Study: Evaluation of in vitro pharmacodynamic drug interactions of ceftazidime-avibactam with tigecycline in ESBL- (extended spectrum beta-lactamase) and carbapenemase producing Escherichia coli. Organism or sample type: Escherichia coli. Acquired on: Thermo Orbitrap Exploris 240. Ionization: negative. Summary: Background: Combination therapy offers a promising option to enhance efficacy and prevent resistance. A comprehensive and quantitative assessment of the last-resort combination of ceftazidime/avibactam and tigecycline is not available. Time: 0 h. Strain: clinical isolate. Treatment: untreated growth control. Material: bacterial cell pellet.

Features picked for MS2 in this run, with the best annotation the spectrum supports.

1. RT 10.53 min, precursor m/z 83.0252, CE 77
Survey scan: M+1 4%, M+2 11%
40.0068 = 90
41.0146 = 506
51.9034 = 72
68.0017 = 120 = C2N2O-•
83.0253 = 1000 = C3H3N2O- precursor
Call: Ion C3H3N2O-, likely [M-H]- of C3H4N2O; structure open. (p = 0.99).
Possible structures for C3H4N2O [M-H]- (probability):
- N-cyanoacetamide, CC(=O)NC#N: 0.43
- not listed: 0.57

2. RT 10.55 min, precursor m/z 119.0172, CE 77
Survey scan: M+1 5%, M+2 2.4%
59.9674 = 139
60.9755 = 146 = CHOS-
63.0533 = 61
63.8838 = 72
76.9703 = 624 = CHO2S-
101.0070 = 84 = C4H5OS-
119.0171 = 1000 = C4H7O2S- precursor
Call: Best ion formula, uncertain: C4H7O2S-. Likely class: Sulfonyls. (p = 0.51)

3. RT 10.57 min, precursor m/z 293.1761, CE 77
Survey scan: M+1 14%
56.0194 = 90
167.9725 = 97
220.1477 = 425 = C14H20O2-•
221.1553 = 1000 = C14H21O2-
236.1058 = 574 = C13H16O4-•
274.8850 = 97
Call: The ion is best explained as C17H25O4-.

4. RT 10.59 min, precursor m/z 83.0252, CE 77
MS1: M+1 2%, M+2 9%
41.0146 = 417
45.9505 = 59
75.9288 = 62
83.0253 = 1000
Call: Composition C3H3N2O-; not identified further. (p = 1.00).
Possible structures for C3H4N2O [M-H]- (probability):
- 1,3-Dihydroimidazol-2-one, O=c1[nH]cc[nH]1: 0.28
- Cyanoacetamide, N#CCC(N)=O: 0.04
- 4H-1,3-oxazol-5-imine, N=C1CN=CO1: 0.03
- not listed: 0.65

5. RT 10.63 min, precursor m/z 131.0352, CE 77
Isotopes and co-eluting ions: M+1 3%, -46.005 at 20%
41.9456 = 89
47.9301 = 90
87.0453 = 1000 = C4H7O2-
113.0251 = 94 = C5H5O3-
131.0355 = 328 = C5H7O4- precursor
Call: Composition C5H7O4-; not identified further. (p = 1.00)

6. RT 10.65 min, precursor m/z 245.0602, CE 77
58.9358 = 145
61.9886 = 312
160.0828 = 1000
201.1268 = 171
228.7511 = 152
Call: Unassigned.

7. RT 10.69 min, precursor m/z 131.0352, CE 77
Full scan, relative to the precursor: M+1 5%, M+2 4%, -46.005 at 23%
61.9885 = 130
87.0452 = 1000 = C4H7O2-
131.0357 = 325 = C5H7O4- precursor
Call: Composition C5H7O4-; not identified further. Likely class: Fatty Acyls. (p = 1.00)

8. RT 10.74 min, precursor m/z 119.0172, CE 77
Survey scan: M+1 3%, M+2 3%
42.0243 = 55
59.9674 = 92
60.9754 = 123 = CHOS-
76.9702 = 587 = CHO2S-
101.0070 = 104 = C4H5OS-
119.0171 = 1000 = C4H7O2S- precursor
Call: Best ion formula, uncertain: C4H7O2S-. Likely class: Sulfonyls. (p = 0.51)

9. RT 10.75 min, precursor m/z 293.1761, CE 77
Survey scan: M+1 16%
220.1469 = 450 = C14H20O2-•
221.1550 = 1000 = C14H21O2-
236.0797 = 96
236.1051 = 615 = C13H16O4-•
274.8814 = 97
Call: Ion C17H25O4-, likely [M-H]- of C17H26O4; structure open. (p = 0.97).
Possible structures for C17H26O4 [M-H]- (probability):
- CC(C)(C)C1=CC(O)(CCC(=O)O)C=C(C(C)(C)C)C1=O: 0.36
- CCOC(=O)C1=CC(O)(C(C)(C)C)C(=O)C(C(C)(C)C)=C1: 0.04
- (3,5-ditert-butyl-4-hydroxyphenyl) 3-hydroxypropanoate, CC(C)(C)c1cc(OC(=O)CCO)cc(C(C)(C)C)c1O: 0.04
- not listed: 0.56

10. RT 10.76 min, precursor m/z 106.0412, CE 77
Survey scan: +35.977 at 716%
41.0146 = 628
59.9965 = 506
65.0149 = 520 = C3HN2-
106.0415 = 1000 = C5H4N3- precursor
Call: Ion C5H4N3-, likely [M-H]- of C5H5N3; structure open. (p = 0.94)

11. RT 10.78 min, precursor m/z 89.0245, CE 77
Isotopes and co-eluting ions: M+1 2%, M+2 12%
41.0034 = 107 = C2HO-
43.0191 = 295 = C2H3O-
73.0270 = 73
86.0407 = 71
89.0245 = 1000 = C3H5O3- precursor
Call: Composition C3H5O3-; not identified further. (p = 1.00)

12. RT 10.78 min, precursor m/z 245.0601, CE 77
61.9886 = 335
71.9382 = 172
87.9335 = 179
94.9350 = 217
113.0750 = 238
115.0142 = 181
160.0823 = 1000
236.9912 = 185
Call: Not annotated.

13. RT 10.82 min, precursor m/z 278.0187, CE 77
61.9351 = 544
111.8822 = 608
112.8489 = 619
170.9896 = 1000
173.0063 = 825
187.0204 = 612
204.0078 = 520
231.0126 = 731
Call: No annotation.

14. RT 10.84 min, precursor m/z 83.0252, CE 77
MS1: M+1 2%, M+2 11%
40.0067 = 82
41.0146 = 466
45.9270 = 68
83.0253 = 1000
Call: Ion C3H3N2O-, likely [M-H]- of C3H4N2O; structure open. (p = 0.96).
Possible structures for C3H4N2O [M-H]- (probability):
- N-cyanoacetamide, CC(=O)NC#N: 0.43
- not listed: 0.57

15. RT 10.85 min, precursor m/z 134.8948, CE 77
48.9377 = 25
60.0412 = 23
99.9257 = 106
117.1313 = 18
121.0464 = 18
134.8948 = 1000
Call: No annotation.

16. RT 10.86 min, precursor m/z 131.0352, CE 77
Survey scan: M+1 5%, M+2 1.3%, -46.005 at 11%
61.9888 = 86
87.0454 = 1000 = C4H7O2-
113.0248 = 64 = C5H5O3-
131.0355 = 304 = C5H7O4- precursor
Call: Composition C5H7O4-; not identified further. Likely class: Fatty Acyls. (p = 1.00)

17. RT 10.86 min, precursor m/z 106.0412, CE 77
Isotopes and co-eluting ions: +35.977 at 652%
41.0146 = 552
59.9969 = 348
65.0148 = 530 = C3HN2-
106.0417 = 1000 = C5H4N3- precursor
Call: Ion C5H4N3-, likely [M-H]- of C5H5N3; structure open. (p = 0.94)

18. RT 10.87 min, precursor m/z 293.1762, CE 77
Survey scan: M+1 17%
77.9848 = 125
220.1473 = 468 = C14H20O2-•
221.1547 = 1000 = C14H21O2-
221.1793 = 128
236.1059 = 698 = C13H16O4-•
287.6865 = 151
Call: Precursor ion composition C17H25O4-; no structure assigned.

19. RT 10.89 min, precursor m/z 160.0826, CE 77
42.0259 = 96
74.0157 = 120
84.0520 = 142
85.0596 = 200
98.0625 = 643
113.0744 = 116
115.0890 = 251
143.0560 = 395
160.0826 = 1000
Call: Unassigned.

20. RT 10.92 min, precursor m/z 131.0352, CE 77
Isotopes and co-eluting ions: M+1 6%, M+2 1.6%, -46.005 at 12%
61.9884 = 51
87.0452 = 1000 = C4H7O2-
113.0247 = 59 = C5H5O3-
115.1211 = 42
131.0353 = 328 = C5H7O4- precursor
Call: Composition C5H7O4-; not identified further. Likely class: Fatty Acyls. (p = 1.00)
